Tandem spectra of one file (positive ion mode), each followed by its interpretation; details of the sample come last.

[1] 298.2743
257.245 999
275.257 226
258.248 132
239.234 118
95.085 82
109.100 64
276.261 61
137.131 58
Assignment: Composition C18H36NO2+; not identified further. tR 0.8 min.
Peaks:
m/z 257.245 C16H33O2+
m/z 239.234 C16H31O+
m/z 137.131 C10H17+
m/z 109.100 C8H13+
m/z 95.085 C7H11+

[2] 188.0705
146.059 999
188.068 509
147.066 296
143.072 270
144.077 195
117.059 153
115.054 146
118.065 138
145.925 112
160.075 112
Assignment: Composition C11H10NO2+; not identified further. tR 1.3 min.
Peaks:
m/z 188.068 C11H10NO2+ precursor
m/z 160.075 C10H10NO+
m/z 146.059 C9H8NO+
m/z 118.065 C8H8N+
m/z 115.054 C9H7+

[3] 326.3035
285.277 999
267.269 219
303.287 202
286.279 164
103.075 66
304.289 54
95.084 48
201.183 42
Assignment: Composition C20H40NO2+; not identified further. tR 1.4 min.
Peaks:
m/z 285.277 C18H37O2+
m/z 267.269 C18H35O+
m/z 201.183 C12H25O2+
m/z 103.075 C5H11O2+
m/z 95.084 C7H11+

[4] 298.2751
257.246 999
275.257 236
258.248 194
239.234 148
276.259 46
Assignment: Composition C18H36NO2+; not identified further. tR 1.4 min.
Peaks:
m/z 257.246 C16H33O2+
m/z 239.234 C16H31O+

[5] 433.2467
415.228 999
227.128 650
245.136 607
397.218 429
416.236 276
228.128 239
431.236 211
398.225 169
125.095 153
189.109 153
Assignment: Tentative composition C21H37O9+. tR 4.3 min.
Peaks:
m/z 415.228 C21H35O8+
m/z 397.218 C21H33O7+
m/z 245.136 C12H21O5+
m/z 227.128 C12H19O4+
m/z 189.109 C9H17O4+
m/z 125.095 C8H13O+

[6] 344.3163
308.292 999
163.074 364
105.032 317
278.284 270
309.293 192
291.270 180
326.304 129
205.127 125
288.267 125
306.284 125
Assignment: Composition C20H42NO3+; not identified further. tR 5.2 min.
Peaks:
m/z 326.304 C20H40NO2+
m/z 308.292 C20H38NO+
m/z 291.270 C20H35O+
m/z 278.284 C19H36N+

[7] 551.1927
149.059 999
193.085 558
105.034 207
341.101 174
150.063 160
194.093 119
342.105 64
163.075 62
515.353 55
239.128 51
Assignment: Ion C30H31O10+, likely [M+H]+ of C30H30O10; structure open. tR 6.0 min.
Peaks:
m/z 341.101 C19H17O6+
m/z 239.128 C13H19O4+
m/z 193.085 C11H13O3+
m/z 163.075 C10H11O2+
m/z 149.059 C9H9O2+
m/z 105.034 C7H5O+
Candidates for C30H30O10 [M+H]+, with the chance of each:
O=C(OCCOCCOC(=O)c1ccccc1C(=O)OCCOCCOC(=O)c1ccccc1)c1ccccc1 (in silico) 0.22
other 0.78

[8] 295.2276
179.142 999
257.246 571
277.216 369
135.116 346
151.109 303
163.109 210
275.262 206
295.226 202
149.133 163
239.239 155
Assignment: Composition C18H31O3+; not identified further. tR 6.0 min.
Peaks:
m/z 295.226 C18H31O3+ precursor
m/z 277.216 C18H29O2+
m/z 179.142 C12H19O+
m/z 163.109 C11H15O+
m/z 151.109 C10H15O+
m/z 149.133 C11H17+
m/z 135.116 C10H15+

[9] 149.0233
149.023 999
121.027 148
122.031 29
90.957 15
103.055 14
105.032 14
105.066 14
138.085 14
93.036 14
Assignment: Composition C8H5O3+; not identified further. tR 6.3 min.
Peaks:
m/z 149.023 C8H5O3+ precursor
m/z 121.027 C7H5O2+
m/z 105.032 C7H5O+

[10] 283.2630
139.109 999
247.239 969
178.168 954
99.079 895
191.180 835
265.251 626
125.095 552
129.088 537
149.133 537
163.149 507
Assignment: Composition C18H35O2+; not identified further. tR 6.4 min.
Peaks:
m/z 265.251 C18H33O+
m/z 247.239 C18H31+
m/z 149.133 C11H17+
m/z 139.109 C9H15O+
m/z 125.095 C8H13O+
m/z 99.079 C6H11O+
Candidates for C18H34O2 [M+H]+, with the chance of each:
9-decyloxonan-2-one, CCCCCCCCCCC1CCCCCCC(=O)O1 0.06
5-tetradecyloxolan-2-one, CCCCCCCCCCCCCCC1CCC(=O)O1 0.06
other 0.88

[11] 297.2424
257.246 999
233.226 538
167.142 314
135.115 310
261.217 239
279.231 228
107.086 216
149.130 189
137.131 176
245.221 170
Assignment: Composition C18H33O3+; not identified further. tR 6.5 min.
Peaks:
m/z 279.231 C18H31O2+
m/z 261.217 C18H29O+
m/z 233.226 C17H29+
m/z 167.142 C11H19O+
m/z 149.130 C11H17+
m/z 137.131 C10H17+
m/z 135.115 C10H15+
m/z 107.086 C8H11+

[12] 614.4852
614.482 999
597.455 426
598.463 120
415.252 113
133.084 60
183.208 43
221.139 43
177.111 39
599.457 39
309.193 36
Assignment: Ion C31H68NO10+, likely [M+NH4]+ of C31H64O10; structure open. tR 6.8 min.
Peaks:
m/z 614.482 C31H68NO10+ precursor
m/z 597.455 C31H65O10+
m/z 415.252 C18H39O10+
m/z 221.139 C10H21O5+
m/z 183.208 C13H27+
m/z 177.111 C8H17O4+
m/z 133.084 C6H13O3+
Candidates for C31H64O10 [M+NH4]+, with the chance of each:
CCCCCCCCCCCCCOCCOCCOCCOCCOCCOCCOCCOCCOCCO 0.30
CC(C)CCCCCCCCCCOCCOCCOCCOCCOCCOCCOCCOCCOCCO 0.07
CCCCCCCCCCC(C)COCCOCCOCCOCCOCCOCCOCCOCCOCCO 0.06
other 0.57

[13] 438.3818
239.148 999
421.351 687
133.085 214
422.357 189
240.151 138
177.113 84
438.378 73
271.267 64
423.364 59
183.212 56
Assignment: Ion C23H52NO6+, likely [M+NH4]+ of C23H48O6; structure open. Likely class: Organooxygen compounds. tR 6.9 min.
Peaks:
m/z 438.378 C23H52NO6+ precursor
m/z 421.351 C23H49O6+
m/z 239.148 C10H23O6+
Candidates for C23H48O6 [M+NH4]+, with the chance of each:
2-[2-[2-[2-(2-tridecoxyethoxy)ethoxy]ethoxy]ethoxy]ethanol, CCCCCCCCCCCCCOCCOCCOCCOCCOCCO 0.37
CCCCCCCCCCC(C)COCCOCCOCCOCCOCCO (in silico) 0.03
other 0.60

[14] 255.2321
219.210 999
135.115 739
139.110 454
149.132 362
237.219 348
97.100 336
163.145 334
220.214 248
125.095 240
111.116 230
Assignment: Composition C16H31O2+; not identified further. tR 7.2 min.
Peaks:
m/z 237.219 C16H29O+
m/z 219.210 C16H27+
m/z 139.110 C9H15O+
m/z 135.115 C10H15+
m/z 125.095 C8H13O+
m/z 111.116 C8H15+
m/z 97.100 C7H13+

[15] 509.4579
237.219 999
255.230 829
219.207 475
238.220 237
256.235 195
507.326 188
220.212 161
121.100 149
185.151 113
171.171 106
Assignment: Composition C32H61O4+; not identified further. tR 7.2 min.
Peaks:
m/z 255.230 C16H31O2+
m/z 237.219 C16H29O+
m/z 219.207 C16H27+
m/z 185.151 C11H21O2+
m/z 121.100 C9H13+

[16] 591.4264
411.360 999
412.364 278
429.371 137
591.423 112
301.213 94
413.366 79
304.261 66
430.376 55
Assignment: Ion C35H59O7+, likely [M+H]+ of C35H58O7; structure open. tR 7.2 min.
Peaks:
m/z 591.423 C35H59O7+ precursor
m/z 429.371 C29H49O2+
m/z 411.360 C29H47O+
m/z 301.213 C20H29O2+
Candidates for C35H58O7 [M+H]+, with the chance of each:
CCC(CCC(C)C1CCC2C3C(=O)C=C4CC(OC5OC(CO)C(O)C(O)C5O)CCC4(C)C3CCC12C)C(C)C 0.47
other 0.53

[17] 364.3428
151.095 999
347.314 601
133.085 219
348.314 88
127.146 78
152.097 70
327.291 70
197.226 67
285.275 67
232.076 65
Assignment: Ion C20H46NO4+, likely [M+NH4]+ of C20H42O4; structure open. tR 7.4 min.
Peaks:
m/z 347.314 C20H43O4+
m/z 285.275 C18H37O2+
m/z 197.226 C14H29+
m/z 151.095 C6H15O4+
m/z 127.146 C9H19+
Candidates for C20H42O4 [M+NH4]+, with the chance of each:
2-[2-(2-tetradecoxyethoxy)ethoxy]ethanol, CCCCCCCCCCCCCCOCCOCCOCCO 0.48
other 0.52

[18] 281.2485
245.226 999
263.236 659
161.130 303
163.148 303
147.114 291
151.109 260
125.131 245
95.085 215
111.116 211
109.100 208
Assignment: Composition C18H33O2+; not identified further. tR 7.5 min.
Peaks:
m/z 263.236 C18H31O+
m/z 245.226 C18H29+
m/z 163.148 C12H19+
m/z 151.109 C10H15O+
m/z 125.131 C9H17+
m/z 111.116 C8H15+
m/z 109.100 C8H13+
m/z 95.085 C7H11+

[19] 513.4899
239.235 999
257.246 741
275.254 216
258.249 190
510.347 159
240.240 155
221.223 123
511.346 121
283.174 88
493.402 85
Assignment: Composition C32H65O4+; not identified further. tR 7.6 min.
Peaks:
m/z 275.254 C16H35O3+
m/z 257.246 C16H33O2+
m/z 239.235 C16H31O+
m/z 221.223 C16H29+

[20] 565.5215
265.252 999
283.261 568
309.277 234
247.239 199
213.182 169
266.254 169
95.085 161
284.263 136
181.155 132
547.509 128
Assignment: Composition C36H69O4+; not identified further. tR 7.8 min.
Peaks:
m/z 547.509 C36H67O3+
m/z 309.277 C20H37O2+
m/z 283.261 C18H35O2+
m/z 265.252 C18H33O+
m/z 247.239 C18H31+
m/z 213.182 C13H25O2+
m/z 95.085 C7H11+

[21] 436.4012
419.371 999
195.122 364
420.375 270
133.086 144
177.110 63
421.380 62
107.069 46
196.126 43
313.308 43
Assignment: Ion C24H54NO5+, likely [M+NH4]+ of C24H50O5; structure open. tR 8.0 min.
Peaks:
m/z 419.371 C24H51O5+
m/z 195.122 C8H19O5+
m/z 107.069 C4H11O3+
Candidates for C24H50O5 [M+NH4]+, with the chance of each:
2-[2-[2-(2-hexadecoxyethoxy)ethoxy]ethoxy]ethanol, CCCCCCCCCCCCCCCCOCCOCCOCCOCCO 0.50
other 0.50

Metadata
Sample origin: Homo sapiens
Acquired on: maXis
Material: skin swab
Dataset: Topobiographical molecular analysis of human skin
